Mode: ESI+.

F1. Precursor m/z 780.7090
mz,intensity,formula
780.7089,999,C48H94NO6+ (precursor)
118.1215,365,
521.4551,144,C33H61O4+
115.1138,129,
184.0711,115,
549.4848,113,
118.0869,104,C5H12NO2+
441.0750,91,
465.3830,89,
480.4137,89,
578.5327,88,
580.5217,84,
481.4111,73,
529.8035,60,
Assignment: Formula only (level 4): ion C48H94NO6+; adduct uncertain.

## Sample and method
Organism: Homo sapiens
Mass spectrometer: 6545 Q-TOF LC/MS
Study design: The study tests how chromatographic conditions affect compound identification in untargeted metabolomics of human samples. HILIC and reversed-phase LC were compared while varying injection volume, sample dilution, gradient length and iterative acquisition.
Dose: 25 uL injection
Study: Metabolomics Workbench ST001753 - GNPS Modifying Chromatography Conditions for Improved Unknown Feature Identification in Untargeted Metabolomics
Keywords: GNPS
